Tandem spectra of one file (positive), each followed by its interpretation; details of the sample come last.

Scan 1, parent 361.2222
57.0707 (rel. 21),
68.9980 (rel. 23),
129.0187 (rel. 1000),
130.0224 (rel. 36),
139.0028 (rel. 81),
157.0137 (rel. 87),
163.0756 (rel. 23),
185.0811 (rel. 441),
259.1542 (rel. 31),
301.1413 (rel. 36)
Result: C18H32O7, seen as [M+H]+. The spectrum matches Tributyl citrate, CCCCOC(=O)CC(O)(CC(=O)OCCCC)C(=O)OCCCC (MSI level 2). Observed at 300 s.
Peak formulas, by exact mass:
  57.0707: C4H9+ from *CCCC
  68.9980: C3HO2+
  129.0187: C5H5O4+
  157.0137: C6H5O5+
  185.0811: C9H13O4+ (C9H20O3 lost)

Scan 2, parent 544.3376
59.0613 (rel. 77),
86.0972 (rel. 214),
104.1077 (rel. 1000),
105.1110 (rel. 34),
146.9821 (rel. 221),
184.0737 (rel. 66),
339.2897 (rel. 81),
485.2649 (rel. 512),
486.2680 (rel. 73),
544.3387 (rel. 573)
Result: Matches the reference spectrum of LPC 18:1: C26H52NO7P, ion [M+Na]+. Observed at 247 s.
Peak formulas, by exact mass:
  86.0972: C5H12N+
  104.1077: C5H14NO+
  146.9821: C2H5NaO4P+
  485.2649: C23H43NaO7P+ (C3H9N lost)
  544.3387: precursor

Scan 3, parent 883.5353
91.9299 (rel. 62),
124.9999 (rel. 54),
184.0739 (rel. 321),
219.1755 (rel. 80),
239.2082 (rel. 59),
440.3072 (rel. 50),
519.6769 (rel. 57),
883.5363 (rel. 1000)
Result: Unknown. Observed at 345 s.

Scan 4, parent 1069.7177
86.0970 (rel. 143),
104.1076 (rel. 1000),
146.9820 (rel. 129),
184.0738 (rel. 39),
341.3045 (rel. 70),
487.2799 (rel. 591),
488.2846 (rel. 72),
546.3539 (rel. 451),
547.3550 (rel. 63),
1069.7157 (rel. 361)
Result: Ion formula C52H108N2NaO14P2+; adduct and structure open. Estimated probability 0.99. Observed at 302 s.
Peak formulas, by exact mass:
  86.0970: C5H12N+
  104.1076: C5H14NO+
  341.3045: C21H41O3+
  1069.7157: precursor

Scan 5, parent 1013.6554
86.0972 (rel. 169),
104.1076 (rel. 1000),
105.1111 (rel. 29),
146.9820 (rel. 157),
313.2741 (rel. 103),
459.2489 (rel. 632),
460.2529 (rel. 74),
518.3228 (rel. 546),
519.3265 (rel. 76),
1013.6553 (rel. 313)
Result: Ion formula C48H100N2NaO14P2+; adduct and structure open. Estimated probability 0.99. Observed at 245 s.
Peak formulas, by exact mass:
  86.0972: C5H12N+
  104.1076: C5H14NO+
  1013.6553: precursor

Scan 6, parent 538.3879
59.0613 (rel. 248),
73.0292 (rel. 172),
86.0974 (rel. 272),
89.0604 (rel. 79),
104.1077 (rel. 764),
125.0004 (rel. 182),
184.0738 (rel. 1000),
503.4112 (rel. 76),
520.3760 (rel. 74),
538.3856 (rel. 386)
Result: LPC 19:0, C27H56NO7P, [M+H]+; lysophosphatidylcholine by its class-specific fragments. Observed at 344 s.
Peak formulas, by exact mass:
  73.0292: C3H5O2+
  86.0974: C5H12N+
  104.1077: C5H14NO+
  125.0004: C2H6O4P+
  184.0738: C5H15NO4P+
  520.3760: C27H55NO6P+ (H2O lost)
  538.3856: precursor

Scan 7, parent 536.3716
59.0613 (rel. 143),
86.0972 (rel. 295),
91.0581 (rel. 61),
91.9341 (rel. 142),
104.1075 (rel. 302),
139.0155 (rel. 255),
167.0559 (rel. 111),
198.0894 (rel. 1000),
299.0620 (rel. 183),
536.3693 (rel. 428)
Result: Ion formula C27H55NO7P+; adduct and structure open. Estimated probability 0.99. Observed at 260 s.
Ranked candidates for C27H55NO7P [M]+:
  CCCCCCCCC=CCCCCCCCC(=O)OCC(O)COP(=O)(OC)OCC[N+](C)(C)C (47%)
  CCCCCCCCC=CCCCCCCCC(=O)OC(CO)COP(=O)(OC)OCC[N+](C)(C)C (in silico) (5%)
  other (48%)
Peak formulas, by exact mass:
  86.0972: C5H12N+
  104.1075: C5H14NO+
  139.0155: C3H8O4P+
  198.0894: C6H17NO4P+
  536.3693: precursor

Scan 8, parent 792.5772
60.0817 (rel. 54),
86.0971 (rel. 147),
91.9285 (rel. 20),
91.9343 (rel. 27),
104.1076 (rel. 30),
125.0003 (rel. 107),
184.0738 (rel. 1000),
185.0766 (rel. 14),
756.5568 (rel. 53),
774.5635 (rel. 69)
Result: Lipid PC 34:1;O2 (C42H82NO10P, [M+H]+); chains and positions are not fixed. Estimated probability 0.94. Observed at 345 s.
Peak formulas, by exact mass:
  60.0817: C3H10N+
  86.0971: C5H12N+
  125.0003: C2H6O4P+
  184.0738: C5H15NO4P+
  756.5568: C42H79NO8P+ (2 H2O lost)
  774.5635: C42H81NO9P+ (H2O lost)

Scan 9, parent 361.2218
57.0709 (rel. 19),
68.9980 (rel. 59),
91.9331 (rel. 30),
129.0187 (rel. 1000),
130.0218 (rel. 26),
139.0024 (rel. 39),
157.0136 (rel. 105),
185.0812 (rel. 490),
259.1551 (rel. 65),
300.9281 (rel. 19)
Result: Neutral formula C18H32O7 ([M+H]+); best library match Tributyl citrate, SMILES C(CCC)OC(=O)CC(O)(CC(=O)OCCCC)C(=O)OCCCC. No standard was run, so an isomer is possible. Observed at 247 s.
Peak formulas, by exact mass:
  57.0709: C4H9+ from *CCCC
  68.9980: C3HO2+
  129.0187: C5H5O4+
  157.0136: C6H5O5+
  185.0812: C9H13O4+ (C9H20O3 lost)

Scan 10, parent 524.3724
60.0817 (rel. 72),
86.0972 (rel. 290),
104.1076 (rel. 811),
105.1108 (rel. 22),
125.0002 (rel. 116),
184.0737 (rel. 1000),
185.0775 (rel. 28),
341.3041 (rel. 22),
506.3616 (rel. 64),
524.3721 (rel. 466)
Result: Lipid: LPC 18:0 (C26H54NO7P, [M+H]+). Branching and the place of the chain on the backbone are not determined. Observed at 303 s.
Peak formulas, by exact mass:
  60.0817: C3H10N+
  86.0972: C5H12N+
  104.1076: C5H14NO+
  125.0002: C2H6O4P+
  184.0737: C5H15NO4P+
  506.3616: C26H53NO6P+ (H2O lost)
  524.3721: precursor

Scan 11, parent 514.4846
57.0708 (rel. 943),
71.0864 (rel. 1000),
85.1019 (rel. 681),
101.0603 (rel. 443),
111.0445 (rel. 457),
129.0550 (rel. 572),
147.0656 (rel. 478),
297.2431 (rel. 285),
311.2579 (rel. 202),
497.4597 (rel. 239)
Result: Likely formula C31H60O4 ([M+NH4]+, ion C31H64NO4+). Estimated probability 0.99. Observed at 276 s.
Ranked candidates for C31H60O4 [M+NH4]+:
  1-O-dodecyl 6-O-tridecyl hexanedioate, CCCCCCCCCCCCCOC(=O)CCCCC(=O)OCCCCCCCCCCCC (11%)
  CC(C)CCCCCCCCCCOC(=O)CCCCC(=O)OCCCCCCCCCC(C)C (in silico) (4%)
  other (85%)
Peak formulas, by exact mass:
  57.0708: C4H9+
  71.0864: C5H11+
  85.1019: C6H13+
  101.0603: C5H9O2+
  111.0445: C6H7O2+
  129.0550: C6H9O3+
  147.0656: C6H11O4+
  497.4597: C31H61O4+ (NH3 lost)

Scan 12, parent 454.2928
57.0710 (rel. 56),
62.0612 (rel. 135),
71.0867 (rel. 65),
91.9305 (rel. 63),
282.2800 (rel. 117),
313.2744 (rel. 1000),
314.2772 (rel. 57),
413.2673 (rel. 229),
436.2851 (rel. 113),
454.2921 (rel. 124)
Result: lysophosphatidylethanolamine; LPE 16:0; C21H44NO7P; [M+H]+. Branching and the place of the chain on the backbone are not determined. Observed at 253 s.
Peak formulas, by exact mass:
  57.0710: C4H9+
  62.0612: C2H8NO+
  71.0867: C5H11+
  282.2800: C18H36NO+ (C3H9O6P lost)
  313.2744: C19H37O3+ (C2H8NO4P lost)
  413.2673: C19H42O7P+ (C2H3N lost)
  436.2851: C21H43NO6P+ (H2O lost)
  454.2921: precursor

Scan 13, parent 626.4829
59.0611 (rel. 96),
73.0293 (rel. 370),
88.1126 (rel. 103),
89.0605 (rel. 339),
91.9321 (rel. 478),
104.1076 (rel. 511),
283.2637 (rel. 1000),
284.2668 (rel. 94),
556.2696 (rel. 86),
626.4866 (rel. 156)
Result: Ion formula C32H68NO10+; adduct and structure open. Estimated probability 0.99. Observed at 311 s.
Peak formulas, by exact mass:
  73.0293: C3H5O2+
  89.0605: C4H9O2+
  283.2637: C18H35O2+
  626.4866: precursor

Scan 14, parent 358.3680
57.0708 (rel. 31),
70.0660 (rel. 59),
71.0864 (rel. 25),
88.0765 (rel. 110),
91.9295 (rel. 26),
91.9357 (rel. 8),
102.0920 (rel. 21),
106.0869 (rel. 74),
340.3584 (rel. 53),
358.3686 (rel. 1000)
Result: Ion formula C22H48NO2+; adduct and structure open. Estimated probability 1.00. Observed at 304 s.
Peak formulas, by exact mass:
  57.0708: C4H9+
  71.0864: C5H11+
  340.3584: C22H46NO+ (H2O lost)
  358.3686: precursor

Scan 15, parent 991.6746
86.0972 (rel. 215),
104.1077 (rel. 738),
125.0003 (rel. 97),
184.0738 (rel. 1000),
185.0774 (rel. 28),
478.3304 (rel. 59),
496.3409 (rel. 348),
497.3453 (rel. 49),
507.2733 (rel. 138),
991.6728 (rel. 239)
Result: Ion formula C48H101N2O14P2+; adduct and structure open. Estimated probability 0.98. Observed at 235 s.
Peak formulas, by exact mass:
  86.0972: C5H12N+
  104.1077: C5H14NO+
  125.0003: C2H6O4P+
  184.0738: C5H15NO4P+
  991.6728: precursor

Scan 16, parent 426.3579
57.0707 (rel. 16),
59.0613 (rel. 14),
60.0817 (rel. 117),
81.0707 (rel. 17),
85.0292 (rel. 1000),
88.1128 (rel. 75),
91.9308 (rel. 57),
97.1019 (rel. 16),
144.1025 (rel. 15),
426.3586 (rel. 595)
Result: Ion formula C25H48NO4+; adduct and structure open. Estimated probability 1.00. Observed at 251 s.
Peak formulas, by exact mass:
  60.0817: C3H10N+
  85.0292: C4H5O2+
  88.1128: C5H14N+
  426.3586: precursor

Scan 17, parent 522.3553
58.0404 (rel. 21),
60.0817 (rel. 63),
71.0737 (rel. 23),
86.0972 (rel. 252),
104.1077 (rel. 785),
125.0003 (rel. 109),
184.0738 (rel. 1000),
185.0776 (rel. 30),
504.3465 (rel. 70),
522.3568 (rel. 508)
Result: LPC 18:1, C26H52NO7P, [M+H]+; lysophosphatidylcholine by its class-specific fragments. Observed at 247 s.
Peak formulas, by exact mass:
  60.0817: C3H10N+
  86.0972: C5H12N+
  104.1077: C5H14NO+
  125.0003: C2H6O4P+
  184.0738: C5H15NO4P+
  504.3465: C26H51NO6P+ (H2O lost)
  522.3568: precursor

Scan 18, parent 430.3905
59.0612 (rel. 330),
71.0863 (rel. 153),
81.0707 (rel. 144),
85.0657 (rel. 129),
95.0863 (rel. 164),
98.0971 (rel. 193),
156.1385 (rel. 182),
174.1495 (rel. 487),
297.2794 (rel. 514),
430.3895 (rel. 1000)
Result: Likely formula C25H51NO4 ([M+H]+, ion C25H52NO4+). Estimated probability 0.95. Observed at 343 s.
Ranked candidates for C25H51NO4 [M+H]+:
  CCCCCCCCCCCCCCCC(=O)OC(C)CN(CC(C)O)CC(C)O (in silico) (19%)
  other (81%)
Peak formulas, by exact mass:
  71.0863: C5H11+
  81.0707: C6H9+
  85.0657: C5H9O+
  95.0863: C7H11+
  98.0971: C6H12N+
  156.1385: C9H18NO+
  174.1495: C9H20NO2+
  297.2794: C19H37O2+ (C6H15NO2 lost)
  430.3895: precursor

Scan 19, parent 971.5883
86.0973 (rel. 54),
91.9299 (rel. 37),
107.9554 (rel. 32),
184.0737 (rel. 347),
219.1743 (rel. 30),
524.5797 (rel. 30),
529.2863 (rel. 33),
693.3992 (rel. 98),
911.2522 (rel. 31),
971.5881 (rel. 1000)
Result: Unassigned. Observed at 342 s.

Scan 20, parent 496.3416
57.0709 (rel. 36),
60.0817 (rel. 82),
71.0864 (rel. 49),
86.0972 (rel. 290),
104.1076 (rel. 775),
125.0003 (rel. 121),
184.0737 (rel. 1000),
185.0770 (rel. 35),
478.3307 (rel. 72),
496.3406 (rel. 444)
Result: Fragments are those of a lysophosphatidylcholine. Mass fits LPC 16:0, C24H50NO7P, as [M+H]+. Observed at 277 s.
Peak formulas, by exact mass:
  60.0817: C3H10N+
  71.0864: C5H11+
  86.0972: C5H12N+
  104.1076: C5H14NO+
  125.0003: C2H6O4P+
  184.0737: C5H15NO4P+
  478.3307: C24H49NO6P+ (H2O lost)
  496.3406: precursor

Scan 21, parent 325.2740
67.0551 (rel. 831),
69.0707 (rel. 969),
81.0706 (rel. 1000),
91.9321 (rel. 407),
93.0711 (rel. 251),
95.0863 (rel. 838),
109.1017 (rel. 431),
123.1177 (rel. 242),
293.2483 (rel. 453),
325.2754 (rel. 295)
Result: Ion formula C20H37O3+; adduct and structure open. Estimated probability 0.99. Observed at 268 s.
Peak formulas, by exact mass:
  67.0551: C5H7+
  69.0707: C5H9+
  81.0706: C6H9+
  93.0711: C7H9+
  95.0863: C7H11+
  109.1017: C8H13+
  123.1177: C9H15+
  293.2483: C19H33O2+ (CH4O lost)
  325.2754: precursor

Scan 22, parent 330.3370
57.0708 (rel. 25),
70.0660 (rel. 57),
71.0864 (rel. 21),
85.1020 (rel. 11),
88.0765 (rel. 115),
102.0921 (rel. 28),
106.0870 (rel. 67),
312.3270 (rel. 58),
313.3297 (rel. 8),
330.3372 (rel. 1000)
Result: Ion formula C20H44NO2+; adduct and structure open. Estimated probability 1.00. Observed at 239 s.
Peak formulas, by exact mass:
  57.0708: C4H9+
  71.0864: C5H11+
  85.1020: C6H13+
  312.3270: C20H42NO+ (H2O lost)
  330.3372: precursor

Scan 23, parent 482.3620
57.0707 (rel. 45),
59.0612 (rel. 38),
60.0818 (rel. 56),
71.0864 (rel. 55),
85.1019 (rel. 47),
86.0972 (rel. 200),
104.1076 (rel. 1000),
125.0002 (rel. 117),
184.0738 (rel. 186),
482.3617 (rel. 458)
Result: LPC O-16:0, C24H52NO6P, [M+H]+ (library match). Observed at 279 s.
Peak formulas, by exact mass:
  57.0707: C4H9+
  60.0818: C3H10N+
  71.0864: C5H11+
  85.1019: C6H13+
  86.0972: C5H12N+
  104.1076: C5H14NO+
  125.0002: C2H6O4P+
  184.0738: C5H15NO4P+
  482.3617: precursor

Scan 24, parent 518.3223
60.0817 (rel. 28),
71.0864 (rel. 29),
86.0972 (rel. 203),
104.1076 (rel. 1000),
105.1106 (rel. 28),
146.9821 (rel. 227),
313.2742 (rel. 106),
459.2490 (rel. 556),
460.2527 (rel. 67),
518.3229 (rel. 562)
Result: LPC 16:0, C24H50NO7P, [M+Na]+ (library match). Branching and the place of the chain on the backbone are not determined. Observed at 254 s.
Peak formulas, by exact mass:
  60.0817: C3H10N+
  71.0864: C5H11+
  86.0972: C5H12N+
  104.1076: C5H14NO+
  146.9821: C2H5NaO4P+
  313.2742: C19H37O3+
  459.2490: C21H41NaO7P+ (C3H9N lost)
  518.3229: precursor

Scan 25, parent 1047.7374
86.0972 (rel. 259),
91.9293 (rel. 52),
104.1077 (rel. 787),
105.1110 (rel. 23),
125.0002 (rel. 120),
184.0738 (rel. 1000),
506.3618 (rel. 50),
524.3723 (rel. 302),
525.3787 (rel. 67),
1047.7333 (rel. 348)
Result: Ion formula C52H109N2O14P2+; adduct and structure open. Estimated probability 0.99. Observed at 302 s.
Peak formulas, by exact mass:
  86.0972: C5H12N+
  104.1077: C5H14NO+
  184.0738: C5H15NO4P+
  1047.7333: precursor

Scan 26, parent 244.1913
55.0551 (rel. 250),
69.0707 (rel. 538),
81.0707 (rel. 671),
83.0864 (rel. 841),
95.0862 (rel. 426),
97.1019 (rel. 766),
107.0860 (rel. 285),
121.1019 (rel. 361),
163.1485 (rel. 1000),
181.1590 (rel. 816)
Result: Likely formula C13H25NO3 ([M+H]+, ion C13H26NO3+). Estimated probability 0.89. Observed at 339 s.
Ranked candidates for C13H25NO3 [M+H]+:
  13-amino-13-oxotridecanoic acid, NC(=O)CCCCCCCCCCCC(=O)O (in silico) (13%)
  other (87%)
Peak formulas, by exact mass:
  55.0551: C4H7+ (C9H19NO3 lost)
  69.0707: C5H9+ (C8H17NO3 lost)
  81.0707: C6H9+ (C7H17NO3 lost)
  83.0864: C6H11+ (C7H15NO3 lost)
  95.0862: C7H11+ (C6H15NO3 lost)
  97.1019: C7H13+ (C6H13NO3 lost)
  107.0860: C8H11+ (C5H15NO3 lost)
  121.1019: C9H13+ (C4H13NO3 lost)
  163.1485: C12H19+ (CH7NO3 lost)
  181.1590: C12H21O+ (CH5NO2 lost)

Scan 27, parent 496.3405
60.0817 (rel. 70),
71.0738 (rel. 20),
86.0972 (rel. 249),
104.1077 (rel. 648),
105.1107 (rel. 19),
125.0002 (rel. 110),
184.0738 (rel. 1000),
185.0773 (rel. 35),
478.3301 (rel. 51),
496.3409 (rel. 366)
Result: [M+H]+ of LPC 16:0, C24H50NO7P (rule-based lipid annotation). Observed at 233 s.
Peak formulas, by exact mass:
  60.0817: C3H10N+
  86.0972: C5H12N+
  104.1077: C5H14NO+
  125.0002: C2H6O4P+
  184.0738: C5H15NO4P+
  478.3301: C24H49NO6P+ (H2O lost)
  496.3409: precursor

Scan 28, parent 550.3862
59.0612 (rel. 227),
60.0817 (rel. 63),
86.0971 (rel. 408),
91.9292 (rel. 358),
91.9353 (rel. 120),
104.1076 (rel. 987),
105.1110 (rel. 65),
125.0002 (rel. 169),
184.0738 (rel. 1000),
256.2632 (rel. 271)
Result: [M+H]+ of LPC 20:1, C28H56NO7P (rule-based lipid annotation). Double-bond position and branching are not determined. Observed at 306 s.
Peak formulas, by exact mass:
  60.0817: C3H10N+
  86.0971: C5H12N+
  104.1076: C5H14NO+
  125.0002: C2H6O4P+
  184.0738: C5H15NO4P+
  256.2632: C16H34NO+

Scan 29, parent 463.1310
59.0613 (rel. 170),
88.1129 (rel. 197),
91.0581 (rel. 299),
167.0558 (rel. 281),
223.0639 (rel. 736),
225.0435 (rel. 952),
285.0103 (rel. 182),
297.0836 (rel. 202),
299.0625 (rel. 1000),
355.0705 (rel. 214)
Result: Level 2: C23H25F3N2O5S | [M+H-2H2O]+ | CC1CN(c2ccc(OC(F)(F)F)cc2)CC(C)N1S(=O)(=O)c1cccc2c1CC(C(=O)O)C2 Stereochemistry is not determined. Observed at 241 s.
Peak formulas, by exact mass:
  91.0581: C4H11S+

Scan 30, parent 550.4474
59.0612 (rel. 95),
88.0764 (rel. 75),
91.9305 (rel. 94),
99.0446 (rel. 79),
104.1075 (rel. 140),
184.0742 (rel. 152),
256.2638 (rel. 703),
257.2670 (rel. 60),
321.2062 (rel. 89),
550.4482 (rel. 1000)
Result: Formula C33H59NO5 ([M+H]+), rings plus double bonds: 5. No structure assigned. Observed at 259 s.
Peak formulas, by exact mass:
  88.0764: C4H10NO+
  99.0446: C5H7O2+
  104.1075: C5H14NO+
  256.2638: C16H34NO+
  321.2062: C19H29O4+
  550.4482: precursor

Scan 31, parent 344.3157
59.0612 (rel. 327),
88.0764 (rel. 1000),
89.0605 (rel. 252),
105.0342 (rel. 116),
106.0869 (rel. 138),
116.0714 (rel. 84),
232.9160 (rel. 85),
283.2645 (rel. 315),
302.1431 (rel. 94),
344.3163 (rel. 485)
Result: Likely formula C20H41NO3 ([M+H]+, ion C20H42NO3+). Class: Fatty Acyls. Estimated probability 0.96. Observed at 262 s.
Ranked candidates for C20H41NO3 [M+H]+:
  N,N-bis(2-hydroxyethyl)hexadecanamide, CCCCCCCCCCCCCCCC(=O)N(CCO)CCO (50%)
  2-(2-hydroxyethylamino)ethyl hexadecanoate, CCCCCCCCCCCCCCCC(=O)OCCNCCO (in silico) (6%)
  other (44%)
Peak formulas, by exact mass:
  88.0764: C4H10NO+
  106.0869: C4H12NO2+
  116.0714: C5H10NO2+
  283.2645: C18H35O2+ (C2H7NO lost)
  344.3163: precursor

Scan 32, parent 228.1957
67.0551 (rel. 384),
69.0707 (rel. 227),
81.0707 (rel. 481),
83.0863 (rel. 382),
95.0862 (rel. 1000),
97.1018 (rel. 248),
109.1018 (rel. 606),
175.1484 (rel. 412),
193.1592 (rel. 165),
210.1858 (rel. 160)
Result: Ion formula C13H26NO2+; adduct and structure open. Estimated probability 1.00. Observed at 318 s.
Peak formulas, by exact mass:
  67.0551: C5H7+ (C8H19NO2 lost)
  69.0707: C5H9+ (C8H17NO2 lost)
  81.0707: C6H9+ (C7H17NO2 lost)
  83.0863: C6H11+ (C7H15NO2 lost)
  95.0862: C7H11+ (C6H15NO2 lost)
  97.1018: C7H13+ (C6H13NO2 lost)
  109.1018: C8H13+ (C5H13NO2 lost)
  175.1484: C13H19+ (2 H2O + NH3 lost)
  193.1592: C13H21O+ (H2O + NH3 lost)
  210.1858: C13H24NO+ (H2O lost)

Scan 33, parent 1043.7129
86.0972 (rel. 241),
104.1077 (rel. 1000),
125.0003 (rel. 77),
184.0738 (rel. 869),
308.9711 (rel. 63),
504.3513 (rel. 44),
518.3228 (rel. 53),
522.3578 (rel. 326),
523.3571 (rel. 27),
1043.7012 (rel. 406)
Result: Ion formula C52H105N2O14P2+; adduct and structure open. Estimated probability 0.99. Observed at 248 s.
Peak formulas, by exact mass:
  86.0972: C5H12N+
  104.1077: C5H14NO+
  125.0003: C2H6O4P+
  184.0738: C5H15NO4P+
  1043.7012: precursor

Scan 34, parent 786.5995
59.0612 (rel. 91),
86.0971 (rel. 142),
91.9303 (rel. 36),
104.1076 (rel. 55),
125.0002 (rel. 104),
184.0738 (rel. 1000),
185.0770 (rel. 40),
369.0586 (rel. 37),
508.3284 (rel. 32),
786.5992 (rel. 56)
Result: Fragments are those of a phosphatidylcholine. Mass fits PC 36:2, C44H84NO8P, as [M+H]+. Observed at 323 s.
Peak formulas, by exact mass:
  86.0971: C5H12N+
  104.1076: C5H14NO+
  125.0002: C2H6O4P+
  184.0738: C5H15NO4P+
  786.5992: precursor

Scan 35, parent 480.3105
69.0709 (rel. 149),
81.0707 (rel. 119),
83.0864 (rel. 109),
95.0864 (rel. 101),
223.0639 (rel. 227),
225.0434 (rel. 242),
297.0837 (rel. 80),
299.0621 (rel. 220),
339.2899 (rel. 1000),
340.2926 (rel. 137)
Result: LPE 18:1, C23H46NO7P, [M+H]+; lysophosphatidylethanolamine by its class-specific fragments. The chain is known only by its carbons and double bonds. Observed at 243 s.
Peak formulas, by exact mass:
  69.0709: C5H9+
  81.0707: C6H9+
  83.0864: C6H11+
  95.0864: C7H11+
  339.2899: C21H39O3+ (C2H8NO4P lost)

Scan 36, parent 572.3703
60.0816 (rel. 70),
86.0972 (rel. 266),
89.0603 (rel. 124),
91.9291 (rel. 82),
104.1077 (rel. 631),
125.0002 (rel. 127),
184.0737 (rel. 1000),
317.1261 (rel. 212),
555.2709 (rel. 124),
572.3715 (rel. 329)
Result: [M+H]+ of LPC 22:4, C30H54NO7P (rule-based lipid annotation). Double-bond position and branching are not determined. Observed at 246 s.
Peak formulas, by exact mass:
  60.0816: C3H10N+
  86.0972: C5H12N+
  104.1077: C5H14NO+
  125.0002: C2H6O4P+
  184.0737: C5H15NO4P+
  572.3715: precursor

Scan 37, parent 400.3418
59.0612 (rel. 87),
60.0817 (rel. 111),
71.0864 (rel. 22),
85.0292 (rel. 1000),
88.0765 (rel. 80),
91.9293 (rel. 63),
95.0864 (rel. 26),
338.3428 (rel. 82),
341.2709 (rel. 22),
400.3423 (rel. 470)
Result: acylcarnitine; CAR 16:0; C23H45NO4; [M+H]+. The spectrum gives chain length, not branching or attachment site. Observed at 238 s.
Peak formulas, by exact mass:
  60.0817: C3H10N+
  85.0292: C4H5O2+
  88.0765: C4H10NO+
  338.3428: C22H44NO+ (CH2O3 lost)
  400.3423: precursor

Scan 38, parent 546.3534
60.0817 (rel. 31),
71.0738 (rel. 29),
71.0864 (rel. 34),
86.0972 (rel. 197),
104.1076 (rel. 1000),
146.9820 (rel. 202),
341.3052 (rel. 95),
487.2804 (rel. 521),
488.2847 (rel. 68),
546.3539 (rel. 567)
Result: Ion formula C26H54NNaO7P+; adduct and structure open. Estimated probability 1.00. Observed at 304 s.
Peak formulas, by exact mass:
  86.0972: C5H12N+
  104.1076: C5H14NO+
  146.9820: C2H5NaO4P+
  341.3052: C21H41O3+
  487.2804: C23H45NaO7P+ (C3H9N lost)
  546.3539: precursor

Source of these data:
Sample origin: Homo sapiens
MS platform: Q-Exactive
Preparation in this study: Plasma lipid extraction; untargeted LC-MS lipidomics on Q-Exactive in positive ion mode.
Method: positive mode LC-MS, Q-Exactive
Clinical group: early-stage lung cancer
Material: plasma
Data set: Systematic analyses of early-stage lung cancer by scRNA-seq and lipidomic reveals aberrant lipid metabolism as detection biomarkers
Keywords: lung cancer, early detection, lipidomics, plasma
